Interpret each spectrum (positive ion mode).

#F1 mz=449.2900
pico 55.0552 intens. 28 [C4H7+]
pico 67.0551 intens. 100 [C5H7+]
pico 69.0707 intens. 28 [C5H9+]
pico 79.0550 intens. 75 [C6H7+]
pico 81.0706 intens. 96 [C6H9+]
pico 91.0549 intens. 43 [C7H7+]
pico 93.0705 intens. 90 [C7H9+]
pico 107.0861 intens. 47 [C8H11+]
pico 135.1171 intens. 54 [C10H15+]
pico 449.2903 intens. 63 [precursor]
-> Ion formula C26H41O6+; adduct and structure open. Confidence 0.99. Energy setting: 27.5.

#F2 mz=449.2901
pico 67.0551 intens. 100 [C5H7+]
pico 69.0707 intens. 28 [C5H9+]
pico 79.0550 intens. 75 [C6H7+]
pico 81.0706 intens. 75 [C6H9+]
pico 91.0549 intens. 41 [C7H7+]
pico 93.0705 intens. 80 [C7H9+]
pico 107.0860 intens. 54 [C8H11+]
pico 135.1171 intens. 56 [C10H15+]
pico 149.1326 intens. 26 [C11H17+]
pico 449.2909 intens. 60 [precursor]
-> Ion formula C26H41O6+; adduct and structure open. Confidence 0.99. Energy setting: 27.5.

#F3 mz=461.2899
pico 67.0551 intens. 88 [C5H7+]
pico 79.0550 intens. 79 [C6H7+]
pico 81.0706 intens. 85 [C6H9+]
pico 91.0549 intens. 100 [C7H7+]
pico 93.0705 intens. 70 [C7H9+]
pico 105.0704 intens. 83 [C8H9+]
pico 131.0858 intens. 77 [C10H11+]
pico 369.2427 intens. 95 [C24H33O3+ loss of C3H8O3]
pico 443.2794 intens. 91 [C27H39O5+ loss of H2O]
pico 461.2902 intens. 95 [precursor]
-> Ion formula C27H41O6+; adduct and structure open. Confidence 0.99. Energy setting: 27.5.

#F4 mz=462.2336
pico 107.0497 intens. 12 [C7H7O+]
pico 119.0859 intens. 12 [C9H11+]
pico 121.0652 intens. 10 [C8H9O+]
pico 123.0445 intens. 13 [C7H7O2+]
pico 154.0499 intens. 28 [C7H8NO3+]
pico 175.0751 intens. 12 [C11H11O2+]
pico 212.0707 intens. 18 [C13H10NO2+]
pico 247.1337 intens. 20 [C15H19O3+]
pico 265.1436 intens. 100 [C15H21O4+]
pico 278.1027 intens. 18
-> Ion formula C21H36NO10+; adduct and structure open. Confidence 0.97. Energy setting: 27.5.

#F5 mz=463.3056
pico 67.0551 intens. 96 [C5H7+]
pico 79.0550 intens. 78 [C6H7+]
pico 81.0706 intens. 91 [C6H9+]
pico 91.0548 intens. 100 [C7H7+]
pico 93.0705 intens. 85 [C7H9+]
pico 105.0704 intens. 95 [C8H9+]
pico 131.0858 intens. 77 [C10H11+]
pico 371.2585 intens. 70 [C24H35O3+ loss of C3H8O3]
pico 445.2950 intens. 89 [C27H41O5+ loss of H2O]
pico 463.3057 intens. 67 [precursor]
-> Ion formula C27H43O6+; adduct and structure open. Confidence 0.93. Energy setting: 27.5.

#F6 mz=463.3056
pico 67.0551 intens. 84 [C5H7+]
pico 69.0707 intens. 29 [C5H9+]
pico 79.0549 intens. 54 [C6H7+]
pico 81.0706 intens. 100 [C6H9+]
pico 91.0548 intens. 32 [C7H7+]
pico 93.0705 intens. 73 [C7H9+]
pico 95.0861 intens. 29 [C7H11+]
pico 107.0860 intens. 36 [C8H11+]
pico 149.1327 intens. 47 [C11H17+]
pico 463.3067 intens. 61 [precursor]
-> Ion formula C27H43O6+; adduct and structure open. Confidence 0.95. Energy setting: 27.5.

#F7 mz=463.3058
pico 67.0551 intens. 83 [C5H7+]
pico 69.0708 intens. 30 [C5H9+]
pico 79.0550 intens. 52 [C6H7+]
pico 81.0706 intens. 100 [C6H9+]
pico 91.0548 intens. 31 [C7H7+]
pico 93.0705 intens. 79 [C7H9+]
pico 95.0861 intens. 31 [C7H11+]
pico 107.0861 intens. 42 [C8H11+]
pico 149.1327 intens. 56 [C11H17+]
pico 463.3061 intens. 73 [precursor]
-> Ion formula C27H43O6+; adduct and structure open. Confidence 0.95. Energy setting: 27.5.

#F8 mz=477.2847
pico 55.0551 intens. 50 [C4H7+]
pico 67.0551 intens. 69 [C5H7+]
pico 79.0549 intens. 73 [C6H7+]
pico 81.0342 intens. 58 [C5H5O+]
pico 81.0706 intens. 73 [C6H9+]
pico 91.0548 intens. 60 [C7H7+]
pico 93.0704 intens. 46 [C7H9+]
pico 385.2368 intens. 62 [C24H33O4+ loss of C3H8O3]
pico 459.2743 intens. 53 [C27H39O6+ loss of H2O]
pico 477.2853 intens. 100 [precursor]
-> Ion formula C27H41O7+; adduct and structure open. Confidence 0.95. Energy setting: 27.5.

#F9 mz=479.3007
pico 67.0551 intens. 58 [C5H7+]
pico 79.0550 intens. 37 [C6H7+]
pico 81.0706 intens. 100 [C6H9+]
pico 91.0549 intens. 31 [C7H7+]
pico 93.0705 intens. 42 [C7H9+]
pico 105.0704 intens. 31 [C8H9+]
pico 147.1170 intens. 49 [C11H15+]
pico 165.1276 intens. 26 [C11H17O+]
pico 267.1592 intens. 34 [C15H23O4+]
pico 479.3018 intens. 54 [precursor]
-> Ion formula C27H43O7+; adduct and structure open. Confidence 0.93. Energy setting: 27.5.

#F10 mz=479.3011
pico 67.0551 intens. 55 [C5H7+]
pico 79.0550 intens. 34 [C6H7+]
pico 81.0706 intens. 100 [C6H9+]
pico 91.0549 intens. 35 [C7H7+]
pico 93.0705 intens. 44 [C7H9+]
pico 105.0704 intens. 30 [C8H9+]
pico 147.1170 intens. 49 [C11H15+]
pico 165.1276 intens. 25 [C11H17O+]
pico 267.1593 intens. 32 [C15H23O4+]
pico 479.3012 intens. 50 [precursor]
-> Ion formula C27H43O7+; adduct and structure open. Confidence 0.93. Energy setting: 27.5.

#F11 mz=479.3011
pico 67.0551 intens. 57 [C5H7+]
pico 79.0550 intens. 36 [C6H7+]
pico 81.0706 intens. 100 [C6H9+]
pico 91.0549 intens. 30 [C7H7+]
pico 93.0705 intens. 42 [C7H9+]
pico 105.0704 intens. 29 [C8H9+]
pico 147.1171 intens. 47 [C11H15+]
pico 165.1276 intens. 26 [C11H17O+]
pico 267.1595 intens. 30 [C15H23O4+]
pico 479.3004 intens. 48 [precursor]
-> Ion formula C27H43O7+; adduct and structure open. Confidence 0.95. Energy setting: 27.5.

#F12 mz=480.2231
pico 91.0549 intens. 11 [C7H7+]
pico 93.0341 intens. 11 [C6H5O+]
pico 106.0418 intens. 25 [C7H6O+•]
pico 121.0651 intens. 26 [C8H9O+]
pico 125.0599 intens. 6 [C7H9O2+]
pico 149.0598 intens. 43 [C9H9O2+]
pico 153.0911 intens. 12 [C9H13O2+]
pico 177.0547 intens. 24 [C10H9O3+]
pico 181.0860 intens. 19 [C10H13O3+]
pico 209.0810 intens. 100 [C11H13O4+]
-> Likely formula C24H30O9 ([M+NH4]+, ion C24H34NO9+). Confidence 0.94. Energy setting: 27.5.

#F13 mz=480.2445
pico 93.0706 intens. 16 [C7H9+]
pico 95.0862 intens. 15 [C7H11+]
pico 107.0860 intens. 14 [C8H11+]
pico 135.1171 intens. 26 [C10H15+]
pico 145.1011 intens. 12 [C11H13+]
pico 149.0600 intens. 10 [C9H9O2+]
pico 163.1118 intens. 34 [C11H15O+]
pico 209.0814 intens. 19 [C11H13O4+]
pico 227.1281 intens. 45 [C12H19O4+]
pico 283.1543 intens. 100 [C15H23O5+]
-> Likely formula C21H34O11 ([M+NH4]+, ion C21H38NO11+). Confidence 0.96. Energy setting: 27.5.

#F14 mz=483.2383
pico 123.0444 intens. 90 [C7H7O2+]
pico 133.1015 intens. 19 [C10H13+]
pico 147.0441 intens. 36 [C9H7O2+]
pico 161.0599 intens. 13 [C10H9O2+]
pico 165.0549 intens. 100 [C9H9O3+]
pico 175.1483 intens. 14 [C13H19+]
pico 177.0547 intens. 16 [C10H9O3+]
pico 191.0704 intens. 14 [C11H11O3+]
pico 207.0655 intens. 17 [C11H11O4+]
pico 317.1022 intens. 80 [C17H17O6+]
-> Ion formula C28H35O7+; adduct and structure open. Confidence 0.92. Energy setting: 27.5.

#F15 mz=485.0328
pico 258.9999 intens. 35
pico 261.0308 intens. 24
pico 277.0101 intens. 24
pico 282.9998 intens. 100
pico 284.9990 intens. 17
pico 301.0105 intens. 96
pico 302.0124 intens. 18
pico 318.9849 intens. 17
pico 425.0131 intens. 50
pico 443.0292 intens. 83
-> Unassigned. Energy setting: 27.5.

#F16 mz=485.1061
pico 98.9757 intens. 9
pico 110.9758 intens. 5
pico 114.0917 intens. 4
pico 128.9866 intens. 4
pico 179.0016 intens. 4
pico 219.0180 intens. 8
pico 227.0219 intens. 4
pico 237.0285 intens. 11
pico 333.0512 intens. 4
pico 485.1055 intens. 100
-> No confident match or formula. Energy setting: 27.5.

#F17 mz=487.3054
pico 67.0551 intens. 74 [C5H7+]
pico 79.0550 intens. 100 [C6H7+]
pico 81.0706 intens. 56 [C6H9+]
pico 91.0549 intens. 83 [C7H7+]
pico 93.0705 intens. 79 [C7H9+]
pico 105.0704 intens. 55 [C8H9+]
pico 147.1169 intens. 45 [C11H15+]
pico 171.1170 intens. 43 [C13H15+]
pico 207.1380 intens. 44 [C13H19O2+]
pico 487.3057 intens. 45 [precursor]
-> Ion formula C29H43O6+; adduct and structure open. Confidence 0.95. Energy setting: 27.5.

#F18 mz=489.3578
pico 67.0551 intens. 83 [C5H7+]
pico 79.0550 intens. 34 [C6H7+]
pico 81.0706 intens. 39 [C6H9+]
pico 91.0549 intens. 30 [C7H7+]
pico 93.0705 intens. 42 [C7H9+]
pico 95.0861 intens. 29 [C7H11+]
pico 105.0704 intens. 26 [C8H9+]
pico 109.1016 intens. 48 [C8H13+]
pico 119.0859 intens. 32 [C9H11+]
pico 489.3583 intens. 100 [precursor]
-> Ion formula C30H49O5+; adduct and structure open. Confidence 1.00. Energy setting: 27.5.

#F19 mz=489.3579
pico 67.0551 intens. 67 [C5H7+]
pico 79.0550 intens. 30 [C6H7+]
pico 81.0706 intens. 35 [C6H9+]
pico 91.0549 intens. 24 [C7H7+]
pico 93.0706 intens. 35 [C7H9+]
pico 95.0862 intens. 24 [C7H11+]
pico 105.0704 intens. 26 [C8H9+]
pico 109.1017 intens. 30 [C8H13+]
pico 119.0860 intens. 29 [C9H11+]
pico 489.3585 intens. 100 [precursor]
-> Ion formula C30H49O5+; adduct and structure open. Confidence 1.00. Energy setting: 27.5.

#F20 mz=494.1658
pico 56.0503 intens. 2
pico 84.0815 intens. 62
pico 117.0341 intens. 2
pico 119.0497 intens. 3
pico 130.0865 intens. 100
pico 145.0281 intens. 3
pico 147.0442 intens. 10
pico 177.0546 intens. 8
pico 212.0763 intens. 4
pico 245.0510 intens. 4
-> No annotation. Energy setting: 27.5.

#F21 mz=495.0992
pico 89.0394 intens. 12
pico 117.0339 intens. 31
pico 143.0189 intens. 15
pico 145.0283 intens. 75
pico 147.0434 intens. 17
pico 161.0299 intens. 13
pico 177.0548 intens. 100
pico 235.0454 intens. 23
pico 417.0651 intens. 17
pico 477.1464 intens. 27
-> Unassigned. Energy setting: 27.5.

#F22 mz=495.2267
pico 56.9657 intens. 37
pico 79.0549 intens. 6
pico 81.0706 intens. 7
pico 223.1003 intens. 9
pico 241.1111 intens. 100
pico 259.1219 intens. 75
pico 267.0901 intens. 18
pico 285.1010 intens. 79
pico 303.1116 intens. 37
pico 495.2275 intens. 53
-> Unassigned. Energy setting: 27.5.

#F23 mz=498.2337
pico 61.0293 intens. 5 [C2H5O2+]
pico 106.0417 intens. 2
pico 107.0494 intens. 2
pico 121.0651 intens. 2
pico 123.0443 intens. 5 [C7H7O2+]
pico 149.0598 intens. 4 [C9H9O2+]
pico 167.0705 intens. 100 [C9H11O3+]
pico 177.0550 intens. 3
pico 209.0812 intens. 9 [C11H13O4+]
pico 227.0916 intens. 28 [C11H15O5+]
-> Likely formula C24H32O10 ([M+NH4]+, ion C24H36NO10+). Confidence 0.94. Energy setting: 27.5.

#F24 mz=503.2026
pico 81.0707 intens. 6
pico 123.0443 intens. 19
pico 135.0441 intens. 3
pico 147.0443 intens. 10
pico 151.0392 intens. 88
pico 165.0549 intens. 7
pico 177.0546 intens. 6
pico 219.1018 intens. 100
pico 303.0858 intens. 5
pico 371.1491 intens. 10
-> Unknown. Energy setting: 27.5.

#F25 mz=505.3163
pico 67.0551 intens. 100 [C5H7+]
pico 79.0550 intens. 77 [C6H7+]
pico 81.0706 intens. 57 [C6H9+]
pico 91.0549 intens. 77 [C7H7+]
pico 93.0705 intens. 74 [C7H9+]
pico 105.0704 intens. 56 [C8H9+]
pico 109.1016 intens. 40 [C8H13+]
pico 147.1169 intens. 52 [C11H15+]
pico 281.1750 intens. 45 [C16H25O4+]
pico 487.3023 intens. 39
-> Ion formula C29H45O7+; adduct and structure open. Confidence 0.97. Energy setting: 27.5.

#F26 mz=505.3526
pico 67.0551 intens. 100 [C5H7+]
pico 81.0706 intens. 33 [C6H9+]
pico 91.0549 intens. 35 [C7H7+]
pico 93.0705 intens. 27 [C7H9+]
pico 105.0704 intens. 31 [C8H9+]
pico 109.1016 intens. 65 [C8H13+]
pico 119.0859 intens. 34 [C9H11+]
pico 147.1168 intens. 27 [C11H15+]
pico 229.1436 intens. 45 [C12H21O4+]
pico 259.2058 intens. 44 [C18H27O+]
-> Ion formula C30H49O6+; adduct and structure open. Confidence 0.99. Energy setting: 27.5.

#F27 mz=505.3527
pico 67.0551 intens. 100 [C5H7+]
pico 81.0706 intens. 29 [C6H9+]
pico 91.0549 intens. 39 [C7H7+]
pico 93.0705 intens. 27 [C7H9+]
pico 105.0704 intens. 28 [C8H9+]
pico 109.1016 intens. 73 [C8H13+]
pico 119.0859 intens. 28 [C9H11+]
pico 229.1438 intens. 54 [C12H21O4+]
pico 259.2060 intens. 49 [C18H27O+]
pico 333.2425 intens. 27 [C21H33O3+]
-> Ion formula C30H49O6+; adduct and structure open. Confidence 0.99. Energy setting: 27.5.

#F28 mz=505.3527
pico 67.0551 intens. 100 [C5H7+]
pico 81.0706 intens. 33 [C6H9+]
pico 91.0549 intens. 39 [C7H7+]
pico 93.0705 intens. 32 [C7H9+]
pico 105.0704 intens. 40 [C8H9+]
pico 109.1016 intens. 63 [C8H13+]
pico 119.0859 intens. 38 [C9H11+]
pico 147.1170 intens. 28 [C11H15+]
pico 229.1437 intens. 43 [C12H21O4+]
pico 259.2059 intens. 53 [C18H27O+]
-> Ion formula C30H49O6+; adduct and structure open. Confidence 0.99. Energy setting: 27.5.

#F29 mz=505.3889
pico 57.0708 intens. 51 [C4H9+]
pico 67.0551 intens. 64 [C5H7+]
pico 71.0864 intens. 35 [C5H11+]
pico 81.0342 intens. 100 [C5H5O+]
pico 81.0706 intens. 43 [C6H9+]
pico 83.0863 intens. 35 [C6H11+]
pico 95.0861 intens. 43 [C7H11+]
pico 109.1016 intens. 36 [C8H13+]
pico 193.1226 intens. 61 [C12H17O2+]
pico 505.3901 intens. 94 [precursor]
-> Ion formula C31H53O5+; adduct and structure open. Confidence 0.97. Energy setting: 27.5.

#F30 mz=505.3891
pico 57.0708 intens. 47 [C4H9+]
pico 67.0551 intens. 38 [C5H7+]
pico 71.0864 intens. 32 [C5H11+]
pico 81.0342 intens. 100 [C5H5O+]
pico 81.0706 intens. 39 [C6H9+]
pico 83.0862 intens. 35 [C6H11+]
pico 95.0497 intens. 25 [C6H7O+]
pico 95.0861 intens. 37 [C7H11+]
pico 193.1226 intens. 57 [C12H17O2+]
pico 505.3895 intens. 98 [precursor]
-> Ion formula C31H53O5+; adduct and structure open. Confidence 0.97. Energy setting: 27.5.

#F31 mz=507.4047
pico 57.0708 intens. 47 [C4H9+]
pico 67.0551 intens. 71 [C5H7+]
pico 71.0863 intens. 33 [C5H11+]
pico 79.0550 intens. 31 [C6H7+]
pico 81.0706 intens. 86 [C6H9+]
pico 83.0862 intens. 27 [C6H11+]
pico 93.0705 intens. 38 [C7H9+]
pico 95.0861 intens. 44 [C7H11+]
pico 149.1328 intens. 24 [C11H17+]
pico 507.4056 intens. 100 [precursor]
-> Tentative composition C31H55O5+. Energy setting: 27.5.

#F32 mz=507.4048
pico 57.0708 intens. 42 [C4H9+]
pico 67.0551 intens. 52 [C5H7+]
pico 71.0864 intens. 30 [C5H11+]
pico 79.0550 intens. 29 [C6H7+]
pico 81.0706 intens. 69 [C6H9+]
pico 83.0863 intens. 22 [C6H11+]
pico 93.0705 intens. 35 [C7H9+]
pico 95.0861 intens. 39 [C7H11+]
pico 149.1327 intens. 25 [C11H17+]
pico 507.4048 intens. 100 [precursor]
-> Tentative composition C31H55O5+. Energy setting: 27.5.

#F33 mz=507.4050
pico 57.0708 intens. 57 [C4H9+]
pico 67.0551 intens. 69 [C5H7+]
pico 69.0707 intens. 26 [C5H9+]
pico 71.0864 intens. 34 [C5H11+]
pico 79.0550 intens. 35 [C6H7+]
pico 81.0706 intens. 87 [C6H9+]
pico 83.0862 intens. 26 [C6H11+]
pico 93.0705 intens. 38 [C7H9+]
pico 95.0861 intens. 44 [C7H11+]
pico 507.4050 intens. 100 [precursor]
-> Tentative composition C31H55O5+. Energy setting: 27.5.

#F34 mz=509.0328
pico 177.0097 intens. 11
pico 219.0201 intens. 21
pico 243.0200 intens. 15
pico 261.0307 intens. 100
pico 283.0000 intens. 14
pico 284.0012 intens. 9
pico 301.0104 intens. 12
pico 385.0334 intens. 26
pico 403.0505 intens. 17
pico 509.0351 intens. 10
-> No annotation. Energy setting: 27.5.

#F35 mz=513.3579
pico 67.0551 intens. 20 [C5H7+]
pico 79.0549 intens. 14 [C6H7+]
pico 81.0706 intens. 18 [C6H9+]
pico 91.0549 intens. 14 [C7H7+]
pico 129.0701 intens. 14 [C10H9+]
pico 131.0857 intens. 15 [C10H11+]
pico 143.0857 intens. 15 [C11H11+]
pico 157.1013 intens. 16 [C12H13+]
pico 421.3106 intens. 14 [C29H41O2+ loss of C3H8O3]
pico 513.3580 intens. 100 [precursor]
-> Ion formula C32H49O5+; adduct and structure open. Confidence 0.99. Energy setting: 27.5.

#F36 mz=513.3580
pico 67.0551 intens. 22 [C5H7+]
pico 79.0551 intens. 19 [C6H7+]
pico 81.0707 intens. 24 [C6H9+]
pico 91.0549 intens. 15 [C7H7+]
pico 93.0706 intens. 19 [C7H9+]
pico 105.0705 intens. 17 [C8H9+]
pico 143.0859 intens. 16 [C11H11+]
pico 145.1014 intens. 15 [C11H13+]
pico 421.3115 intens. 17 [C29H41O2+ loss of C3H8O3]
pico 513.3585 intens. 100 [precursor]
-> Ion formula C32H49O5+; adduct and structure open. Confidence 0.99. Energy setting: 27.5.

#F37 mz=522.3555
pico 60.0816 intens. 7 [C3H10N+]
pico 71.0738 intens. 3
pico 86.0971 intens. 31 [C5H12N+]
pico 98.9847 intens. 3
pico 104.1074 intens. 3
pico 125.0001 intens. 23 [C2H6O4P+]
pico 184.0734 intens. 100 [C5H15NO4P+]
pico 504.3454 intens. 1
pico 522.3568 intens. 2 [precursor]
-> Fragments are those of a lysophosphatidylcholine. Mass fits LPC 18:1, C26H52NO7P, as [M+H]+. Energy setting: 27.5.

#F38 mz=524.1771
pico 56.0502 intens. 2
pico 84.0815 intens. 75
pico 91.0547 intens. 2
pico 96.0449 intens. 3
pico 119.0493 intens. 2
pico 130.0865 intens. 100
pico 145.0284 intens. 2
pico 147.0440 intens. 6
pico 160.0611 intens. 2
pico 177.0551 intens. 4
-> No annotation. Energy setting: 27.5.

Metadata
Study organism: Saraca dives
Acquired on: Q Exactive
Data set: Reference metabolome of Saraca dives, several tissues, redundant spectra removed
